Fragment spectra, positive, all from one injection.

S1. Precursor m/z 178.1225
91.054 (441) [C7H7+]
119.049 (823) [C8H7O+]
178.123 (999) [C11H16NO+ (precursor)]
Composition C11H16NO+; not identified further. Eluted at 1.2 min.
Chance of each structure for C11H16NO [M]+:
- 0.28 trimethyl(phenacyl)azanium, C[N+](C)(C)CC(=O)c1ccccc1
- 0.18 (2-formylphenyl)methyl-trimethylazanium, C[N+](C)(C)Cc1ccccc1C=O
- 0.13 [(E)-2-(4-hydroxyphenyl)ethenyl]-trimethylazanium, C[N+](C)(C)C=Cc1ccc(O)cc1
- 0.05 trimethyl-(4-methylbenzoyl)azanium, Cc1ccc(C(=O)[N+](C)(C)C)cc1
- 0.36 other

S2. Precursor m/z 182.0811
91.054 (207) [C7H7+]
95.049 (84) [C6H7O+]
119.049 (346) [C8H7O+]
123.044 (480) [C7H7O2+]
136.076 (999) [C8H10NO+]
147.044 (197) [C9H7O2+]
165.055 (295) [C9H9O3+]
182.081 (37) [C9H12NO3+ (precursor)]
Level 2: Tyrosine | C9H11NO3 | [M+H]+ | NC(Cc1ccc(O)cc1)C(=O)O A positional isomer or stereoisomer could give the same spectrum. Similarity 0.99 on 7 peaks. Eluted at 1.2 min.

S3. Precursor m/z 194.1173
107.049 (136) [C7H7O+]
135.044 (999) [C8H7O2+]
194.118 (977) [C11H16NO2+ (precursor)]
Composition C11H16NO2+; not identified further. Eluted at 1.2 min.

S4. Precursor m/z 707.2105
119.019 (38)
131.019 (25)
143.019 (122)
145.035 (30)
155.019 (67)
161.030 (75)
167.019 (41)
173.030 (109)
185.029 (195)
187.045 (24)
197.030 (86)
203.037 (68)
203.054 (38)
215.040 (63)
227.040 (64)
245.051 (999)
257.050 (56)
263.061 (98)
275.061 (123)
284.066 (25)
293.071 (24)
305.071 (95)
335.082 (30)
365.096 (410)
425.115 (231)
Not annotated. Eluted at 1.3 min.

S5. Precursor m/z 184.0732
71.073 (45)
86.096 (819) [C5H12N+]
98.984 (74) [H4O4P+]
104.107 (41) [C5H14NO+ choline]
125.000 (615) [C2H6O4P+]
161.029 (24)
184.073 (999) [C5H15NO4P+ (precursor)]
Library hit: Phosphocholine; C5H15NO4P; [M]+; C[N+](C)(C)CCOP(=O)(O)O. Compound class: Organic nitrogen compounds > Organonitrogen compounds. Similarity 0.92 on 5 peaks. Eluted at 1.4 min.

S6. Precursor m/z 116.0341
70.065 (130)
74.024 (999) [C2H4NO2+]
74.938 (157)
92.948 (46)
93.037 (33)
Composition C4H6NO3+; not identified further. Eluted at 1.5 min.
Chance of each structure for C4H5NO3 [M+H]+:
- 0.22 3-aminooxolane-2,5-dione, NC1CC(=O)OC1=O
- 0.05 4-oxoazetidine-2-carboxylic acid, O=C1CC(C(=O)O)N1
- 0.73 other

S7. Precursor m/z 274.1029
70.029 (36)
85.028 (24)
95.060 (24)
107.060 (51) [C6H7N2+]
108.044 (34)
123.055 (37)
125.071 (396) [C6H9N2O+]
135.055 (46) [C7H7N2O+]
141.066 (35)
145.061 (73) [C5H9N2O3+]
153.066 (101) [C7H9N2O2+]
169.061 (755) [C7H9N2O3+]
171.076 (315) [C7H11N2O3+]
181.061 (115) [C8H9N2O3+]
199.071 (999) [C8H11N2O4+]
228.098 (25)
274.103 (423) [C10H16N3O6+ (precursor)]
C10H16N3O6+; most likely C10H15N3O6 as [M+H]+. No structure assigned. Likely class: Carboxylic acids and derivatives. Eluted at 1.6 min.

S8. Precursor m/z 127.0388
71.049 (129) [C4H7O+]
73.029 (15)
74.002 (18)
81.034 (383) [C5H5O+]
81.070 (12)
83.007 (63)
83.013 (24) [C4H3O2+]
83.049 (19)
85.028 (34) [C4H5O2+]
89.007 (19)
90.015 (13)
92.012 (44)
95.007 (25)
97.028 (32) [C5H5O2+]
98.013 (17)
98.975 (31)
99.044 (214) [C5H7O2+]
100.024 (15)
104.012 (80)
105.003 (24)
109.028 (551) [C6H5O2+]
110.024 (15)
113.018 (47)
116.973 (17)
116.986 (36)
127.039 (999) [C6H7O3+ (precursor)]
Composition C6H7O3+; not identified further. Eluted at 1.6 min.

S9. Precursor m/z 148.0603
84.044 (999) [C4H6NO+]
85.029 (24) [C4H5O2+]
97.008 (61)
102.055 (250) [C4H8NO2+]
107.950 (40)
125.961 (73)
130.029 (79)
130.050 (178) [C5H8NO3+]
130.966 (35)
148.060 (38) [C5H10NO4+ (precursor)]
[M+H]+ of glutamic acid (C5H9NO4); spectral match. NC(CCC(=O)O)C(=O)O. Belongs to Organic acids and derivatives / Carboxylic acids and derivatives. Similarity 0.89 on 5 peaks. Eluted at 1.6 min.

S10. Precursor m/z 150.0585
74.024 (75) [C2H4NO2+]
74.060 (104) [C3H8NO+]
84.044 (26) [C4H6NO+]
85.029 (38) [C4H5O2+]
87.026 (160) [C4H7S+]
94.065 (45)
99.003 (44)
102.055 (317) [C4H8NO2+]
104.053 (999) [C4H10NS+]
105.037 (22) [C4H9OS+]
105.963 (46)
116.966 (25)
122.019 (109)
122.060 (42)
125.961 (26)
133.032 (769) [C5H9O2S+]
150.056 (174)
Level 3: C5H11NO2S | [M+H]+ | Methionine or isomer | CSCCC(N)C(=O)O. Class: Organic acids and derivatives / Carboxylic acids and derivatives. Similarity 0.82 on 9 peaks. Eluted at 1.7 min.

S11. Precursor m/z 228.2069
72.081 (502) [C4H10N+]
83.049 (254) [C5H7O+]
112.076 (34) [C6H10NO+]
140.107 (999) [C8H14NO+]
157.134 (96) [C8H17N2O+]
211.181 (195) [C12H23N2O+]
228.207 (254) [C12H26N3O+ (precursor)]
Level 3: related to the [M+H]+ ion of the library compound, CCCC(=O)NCCCCNCCCN, with +C (+12.0000 Da). Ion C12H26N3O+, neutral C12H25N3O. The link is tentative. Eluted at 1.7 min.

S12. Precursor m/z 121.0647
77.039 (25) [C6H5+]
91.054 (362) [C7H7+]
93.070 (471) [C7H9+]
95.049 (258) [C6H7O+]
103.054 (482) [C8H7+]
105.045 (33)
121.065 (999) [C8H9O+ (precursor)]
Composition C8H9O+; not identified further. Eluted at 1.7 min.

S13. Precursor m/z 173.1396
72.045 (52)
72.081 (125)
81.034 (38)
85.029 (22)
86.096 (28)
90.948 (24)
110.096 (43)
113.107 (408) [C6H13N2+]
114.091 (999) [C6H12NO+]
115.087 (135) [C5H11N2O+]
127.039 (20)
131.118 (61) [C6H15N2O+]
156.113 (427) [C7H14N3O+]
173.140 (528) [C7H17N4O+ (precursor)]
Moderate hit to Acetylagmatine, CC(=O)NCCCCN=C(N)N; C7H16N4O as [M+H]+. The formula is firmer than the structure. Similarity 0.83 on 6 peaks. Eluted at 1.7 min.

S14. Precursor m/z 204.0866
70.065 (433) [C4H8N+]
83.049 (18)
84.044 (115) [C4H6NO+]
85.029 (99) [C4H5O2+]
86.060 (77) [C4H8NO+]
96.044 (53) [C5H6NO+]
97.029 (41) [C5H5O2+]
98.060 (26)
102.055 (83) [C4H8NO2+]
103.039 (318) [C4H7O3+]
114.055 (694) [C5H8NO2+]
121.028 (22)
126.055 (123) [C6H8NO2+]
132.066 (18)
138.055 (169) [C7H8NO2+]
144.065 (65) [C6H10NO3+]
158.081 (780) [C7H12NO3+]
168.066 (27)
186.076 (24)
187.045 (20)
204.087 (999) [C8H14NO5+ (precursor)]
Composition C8H14NO5+; not identified further. Likely class: Carboxylic acids and derivatives. Eluted at 1.8 min.

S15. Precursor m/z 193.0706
83.049 (563) [C5H7O+]
85.028 (146) [C4H5O2+]
87.008 (27) [C3H3O3+]
93.033 (171) [C6H5O+]
95.049 (911) [C6H7O+]
97.029 (51) [C5H5O2+]
101.060 (56) [C5H9O2+]
105.033 (114)
111.044 (999) [C6H7O2+]
116.986 (20)
121.028 (112) [C7H5O2+]
129.055 (715) [C6H9O3+]
139.039 (300) [C7H7O3+]
147.065 (202) [C6H11O4+]
148.076 (25)
157.050 (133) [C7H9O4+]
175.050 (303)
176.108 (20)
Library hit: Quinic acid; C7H12O6; [M+H]+; O=C(O)C1(O)CC(O)C(O)C(O)C1. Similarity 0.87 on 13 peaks. Eluted at 1.8 min.

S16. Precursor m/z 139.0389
83.049 (370) [C5H7O+]
93.034 (219) [C6H5O+]
95.049 (999) [C6H7O+]
105.045 (41)
111.044 (224) [C6H7O2+]
115.970 (41)
116.965 (47)
116.972 (40)
121.028 (272) [C7H5O2+]
121.039 (59)
122.068 (62)
139.039 (202) [C7H7O3+ (precursor)]
Composition C7H7O3+; not identified further. May be an in-source fragment of S15. Eluted at 1.8 min.

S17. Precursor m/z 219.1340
76.039 (29)
86.096 (360) [C5H12N+]
88.039 (458) [C3H6NO2+]
98.097 (21)
100.039 (43) [C4H6NO2+]
110.096 (185) [C7H12N+]
112.112 (197) [C7H14N+]
127.123 (118) [C7H15N2+]
132.102 (108) [C6H14NO2+]
144.102 (147) [C7H14NO2+]
156.102 (97) [C8H14NO2+]
173.129 (999) [C8H17N2O2+]
201.122 (21)
202.108 (101) [C9H16NO4+]
219.134 (306) [C9H19N2O4+ (precursor)]
C9H19N2O4+; most likely C9H18N2O4 as [M+H]+. No structure assigned. Likely class: Carboxylic acids and derivatives. Eluted at 1.8 min.
Chance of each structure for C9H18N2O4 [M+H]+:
- 0.19 CC(C)CC(NCC(N)C(=O)O)C(=O)O (in silico)
- 0.05 2,4-diamino-3-(2-methylpropyl)pentanedioic acid, CC(C)CC(C(N)C(=O)O)C(N)C(=O)O
- 0.04 CC(C)CC(NC(CN)C(=O)O)C(=O)O (in silico)
- 0.72 other

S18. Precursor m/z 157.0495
70.942 (20)
72.081 (21)
72.937 (20)
74.938 (24)
83.049 (532) [C5H7O+]
85.029 (66) [C4H5O2+]
93.033 (122) [C6H5O+]
95.049 (999) [C6H7O+]
97.028 (26)
105.045 (25)
111.044 (397) [C6H7O2+]
112.076 (26)
115.964 (38)
121.028 (81) [C7H5O2+]
125.003 (22)
126.955 (47)
133.008 (30)
133.950 (27)
133.975 (23)
139.039 (74) [C7H7O3+]
144.966 (41)
151.961 (25)
157.050 (63) [C7H9O4+ (precursor)]
Composition C7H9O4+; not identified further. Eluted at 1.8 min.

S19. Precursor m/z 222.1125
91.054 (436) [C7H7+]
103.039 (21)
107.049 (64) [C7H7O+]
118.041 (132) [C8H6O+•]
119.049 (755) [C8H7O+]
135.044 (367) [C8H7O2+]
158.081 (22)
163.039 (144) [C9H7O3+]
176.092 (47)
178.123 (511) [C11H16NO+]
204.086 (37)
222.113 (999) [C12H16NO3+ (precursor)]
Composition C12H16NO3+; not identified further. Eluted at 1.8 min.

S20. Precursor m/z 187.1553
72.045 (38)
72.081 (151) [C4H10N+]
90.948 (27)
113.107 (286) [C6H13N2+]
114.091 (999) [C6H12NO+]
115.087 (47) [C5H11N2O+]
123.945 (23)
128.071 (41)
129.074 (56)
129.102 (146) [C6H13N2O+]
131.118 (261) [C6H15N2O+]
156.113 (171) [C7H14N3O+]
170.129 (142) [C8H16N3O+]
187.155 (516) [C8H19N4O+ (precursor)]
C8H19N4O+; most likely C8H18N4O as [M+H]+. No structure assigned. Likely class: Carboxylic acids and derivatives. Eluted at 1.8 min.
Chance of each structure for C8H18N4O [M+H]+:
- 0.13 CN=C(N)NCCCCNC(C)=O (in silico)
- 0.87 other

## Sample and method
Organism or sample type: Solanum lycopersicum
Acquired on: Q Exactive
Study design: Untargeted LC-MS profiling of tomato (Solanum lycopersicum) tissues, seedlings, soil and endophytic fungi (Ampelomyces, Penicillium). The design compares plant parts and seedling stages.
Material: Seedling
Extract: methanol-water (1:1)
Method: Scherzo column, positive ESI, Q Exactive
Time: 2 days post planting
Data set: Tomato Endophyte Positive Mode
